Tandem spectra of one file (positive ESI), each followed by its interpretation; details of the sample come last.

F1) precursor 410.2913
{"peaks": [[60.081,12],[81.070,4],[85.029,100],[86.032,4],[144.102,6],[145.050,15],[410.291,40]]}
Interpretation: CAR 16:3;O, C23H39NO5, [M+H]+; acylcarnitine by its class-specific fragments. Observed at 204 s.
Assigned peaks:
  410.291: C23H40NO5+ (precursor)
  145.050: C6H9O4+
  144.102: C7H14NO2+
  85.029: C4H5O2+
  60.081: C3H10N+

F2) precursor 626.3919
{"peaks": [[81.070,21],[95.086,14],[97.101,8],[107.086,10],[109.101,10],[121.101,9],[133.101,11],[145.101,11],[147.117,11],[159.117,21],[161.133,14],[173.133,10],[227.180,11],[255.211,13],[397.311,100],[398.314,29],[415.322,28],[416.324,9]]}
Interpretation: Ion C33H56NO10+, likely [M+NH4]+ of C33H52O10; structure open. Class: Steroids and steroid derivatives. Observed at 204 s.
Assigned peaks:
  415.322: C27H43O3+
  397.311: C27H41O2+
  255.211: C19H27+
  227.180: C17H23+
  173.133: C13H17+
  161.133: C12H17+
  159.117: C12H15+
  147.117: C11H15+
  145.101: C11H13+
  133.101: C10H13+
  121.101: C9H13+
  109.101: C8H13+
  107.086: C8H11+
  97.101: C7H13+
  95.086: C7H11+
  81.070: C6H9+

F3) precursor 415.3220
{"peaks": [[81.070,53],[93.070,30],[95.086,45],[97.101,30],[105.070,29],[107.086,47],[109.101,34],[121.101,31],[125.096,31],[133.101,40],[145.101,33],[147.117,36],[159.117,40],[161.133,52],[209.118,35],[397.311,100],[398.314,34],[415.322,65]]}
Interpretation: Level 3: related to the [M+H-2H2O]+ ion of Muricholic acid, CC(CCC(=O)O)C1CCC2C3C(O)C(O)C4CC(O)CCC4(C)C3CCC12C, with +C3H6 (+42.0470 Da). Ion formula C27H43O3+. The scaffold is a hypothesis. Co-elutes with F2, which gives this ion as a fragment: possibly formed in the source. Observed at 204 s.
Assigned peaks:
  415.322: C27H43O3+ (precursor)
  397.311: C27H41O2+
  161.133: C12H17+
  159.117: C12H15+
  147.117: C11H15+
  145.101: C11H13+
  133.101: C10H13+
  121.101: C9H13+
  109.101: C8H13+
  107.086: C8H11+
  105.070: C8H9+
  97.101: C7H13+
  95.086: C7H11+
  93.070: C7H9+
  81.070: C6H9+

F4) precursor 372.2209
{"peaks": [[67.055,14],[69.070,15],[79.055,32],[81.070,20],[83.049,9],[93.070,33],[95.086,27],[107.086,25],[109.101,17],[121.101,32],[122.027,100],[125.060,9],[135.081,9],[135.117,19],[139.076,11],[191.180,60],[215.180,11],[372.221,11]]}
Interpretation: Ion C19H34NO4S+, likely [M+H]+ of C19H33NO4S; structure open. Observed at 205 s.
Assigned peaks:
  372.221: C19H34NO4S+ (precursor)
  215.180: C16H23+
  191.180: C14H23+
  139.076: C8H11O2+
  135.117: C10H15+
  135.081: C9H11O+
  125.060: C7H9O2+
  122.027: C3H8NO2S+
  121.101: C9H13+
  109.101: C8H13+
  107.086: C8H11+
  95.086: C7H11+
  93.070: C7H9+
  83.049: C5H7O+
  81.070: C6H9+
  79.055: C6H7+
  69.070: C5H9+
  67.055: C5H7+

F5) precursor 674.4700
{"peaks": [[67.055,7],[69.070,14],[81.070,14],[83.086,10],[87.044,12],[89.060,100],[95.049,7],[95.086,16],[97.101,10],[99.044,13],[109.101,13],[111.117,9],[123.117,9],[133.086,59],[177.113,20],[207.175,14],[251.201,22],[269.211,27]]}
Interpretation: Ion C32H68NO13+, likely [M+NH4]+ of C32H64O13; structure open. Observed at 206 s.
Assigned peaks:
  269.211: C16H29O3+
  251.201: C16H27O2+
  207.175: C14H23O+
  177.113: C8H17O4+
  133.086: C6H13O3+
  123.117: C9H15+
  111.117: C8H15+
  109.101: C8H13+
  99.044: C5H7O2+
  97.101: C7H13+
  95.086: C7H11+
  95.049: C6H7O+
  89.060: C4H9O2+
  87.044: C4H7O2+
  83.086: C6H11+
  81.070: C6H9+
  69.070: C5H9+
  67.055: C5H7+

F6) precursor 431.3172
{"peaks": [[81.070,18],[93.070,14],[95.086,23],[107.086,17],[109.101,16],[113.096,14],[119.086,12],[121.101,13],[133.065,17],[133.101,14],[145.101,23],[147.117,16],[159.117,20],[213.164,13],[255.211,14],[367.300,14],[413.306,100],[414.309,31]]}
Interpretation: Composition C27H43O4+; not identified further. Observed at 208 s.
Assigned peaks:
  413.306: C27H41O3+
  367.300: C26H39O+
  255.211: C19H27+
  213.164: C16H21+
  159.117: C12H15+
  147.117: C11H15+
  145.101: C11H13+
  133.101: C10H13+
  133.065: C9H9O+
  121.101: C9H13+
  119.086: C9H11+
  113.096: C7H13O+
  109.101: C8H13+
  107.086: C8H11+
  95.086: C7H11+
  93.070: C7H9+
  81.070: C6H9+

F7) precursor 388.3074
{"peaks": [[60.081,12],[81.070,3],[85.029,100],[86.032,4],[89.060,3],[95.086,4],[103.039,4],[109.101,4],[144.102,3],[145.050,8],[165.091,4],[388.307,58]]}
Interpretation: [M+H]+ of CAR 14:0;O, C21H41NO5 (rule-based lipid annotation). Observed at 210 s.
Assigned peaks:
  388.307: C21H42NO5+ (precursor)
  165.091: C10H13O2+
  145.050: C6H9O4+
  95.086: C7H11+
  85.029: C4H5O2+
  60.081: C3H10N+

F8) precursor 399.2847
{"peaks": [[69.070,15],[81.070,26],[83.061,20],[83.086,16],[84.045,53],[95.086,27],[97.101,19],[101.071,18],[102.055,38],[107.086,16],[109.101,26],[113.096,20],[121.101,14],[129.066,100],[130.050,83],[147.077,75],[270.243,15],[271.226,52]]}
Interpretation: Ion C21H39N2O5+, likely [M+H]+ of C21H38N2O5; structure open. Class: Carboxylic acids and derivatives. Observed at 210 s.
Assigned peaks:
  271.226: C16H31O3+
  270.243: C16H32NO2+
  147.077: C5H11N2O3+
  130.050: C5H8NO3+
  129.066: C5H9N2O2+
  121.101: C9H13+
  113.096: C7H13O+
  109.101: C8H13+
  107.086: C8H11+
  102.055: C4H8NO2+
  101.071: C4H9N2O+
  97.101: C7H13+
  95.086: C7H11+
  84.045: C4H6NO+
  83.086: C6H11+
  83.061: C4H7N2+
  81.070: C6H9+
  69.070: C5H9+
Chance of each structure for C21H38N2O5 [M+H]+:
  CCCCCCCC(=O)CCCCCCCC(=O)NC(CCC(N)=O)C(=O)O (in silico): 4%
  CCCCCCCCC(=O)CCCCCCC(=O)NC(CCC(N)=O)C(=O)O (in silico): 3%
  CCCCCC(=O)CCCCCCCCCC(=O)NC(CCC(N)=O)C(=O)O (in silico): 3%
  not listed: 90%

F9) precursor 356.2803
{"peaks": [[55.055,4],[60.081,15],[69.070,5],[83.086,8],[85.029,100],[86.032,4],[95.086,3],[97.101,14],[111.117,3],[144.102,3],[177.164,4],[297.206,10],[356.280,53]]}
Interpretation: Level 3: CAR 13:1 | C20H37NO4 | [M+H]+. Observed at 210 s.
Assigned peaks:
  356.280: C20H38NO4+ (precursor)
  297.206: C17H29O4+
  97.101: C7H13+
  85.029: C4H5O2+
  83.086: C6H11+
  69.070: C5H9+
  60.081: C3H10N+

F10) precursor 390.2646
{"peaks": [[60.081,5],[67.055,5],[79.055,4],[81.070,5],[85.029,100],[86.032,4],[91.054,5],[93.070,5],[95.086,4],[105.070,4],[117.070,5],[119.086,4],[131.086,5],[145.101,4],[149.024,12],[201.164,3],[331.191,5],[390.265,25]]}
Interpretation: Composition C23H36NO4+; not identified further. Class: Fatty Acyls. Observed at 211 s.
Assigned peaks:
  390.265: C23H36NO4+ (precursor)
  331.191: C20H27O4+
  149.024: C8H5O3+
  131.086: C10H11+
  119.086: C9H11+
  117.070: C9H9+
  105.070: C8H9+
  93.070: C7H9+
  91.054: C7H7+
  85.029: C4H5O2+
  81.070: C6H9+
  67.055: C5H7+
  60.081: C3H10N+

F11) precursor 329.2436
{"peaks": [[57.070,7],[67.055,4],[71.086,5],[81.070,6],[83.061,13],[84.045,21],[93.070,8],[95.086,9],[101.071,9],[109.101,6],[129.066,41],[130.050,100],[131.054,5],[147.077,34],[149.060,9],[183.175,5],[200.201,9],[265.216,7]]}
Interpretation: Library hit: CCCCCCCCCCCC(=O)NC(CCC(N)=O)C(=O)O; C17H32N2O4; [M+H]+. Branching and double-bond position are not determined by this spectrum. Observed at 211 s.
Assigned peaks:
  200.201: C12H26NO+
  183.175: C12H23O+
  149.060: C9H9O2+
  147.077: C5H11N2O3+
  130.050: C5H8NO3+
  129.066: C5H9N2O2+
  109.101: C8H13+
  101.071: C4H9N2O+
  95.086: C7H11+
  93.070: C7H9+
  84.045: C4H6NO+
  83.061: C4H7N2+
  81.070: C6H9+
  71.086: C5H11+
  67.055: C5H7+
  57.070: C4H9+

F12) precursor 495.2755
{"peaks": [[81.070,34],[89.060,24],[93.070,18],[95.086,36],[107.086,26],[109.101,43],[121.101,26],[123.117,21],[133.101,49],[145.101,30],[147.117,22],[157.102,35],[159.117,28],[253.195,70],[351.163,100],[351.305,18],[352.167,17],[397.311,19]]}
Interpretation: Level 4: C27H42O6S | [M+H]+. Observed at 213 s.
Assigned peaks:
  397.311: C27H41O2+
  351.305: C26H39+
  351.163: C19H27O4S+
  253.195: C19H25+
  159.117: C12H15+
  157.102: C12H13+
  147.117: C11H15+
  145.101: C11H13+
  133.101: C10H13+
  123.117: C9H15+
  121.101: C9H13+
  109.101: C8H13+
  107.086: C8H11+
  95.086: C7H11+
  93.070: C7H9+
  81.070: C6H9+

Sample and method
Sample origin: Homo sapiens
Acquired on: Q Exactive
Run details: time: day 5; material: feces; method: C18 reverse phase, positive ESI, Q Exactive; extract: ethanol-water (9:1)
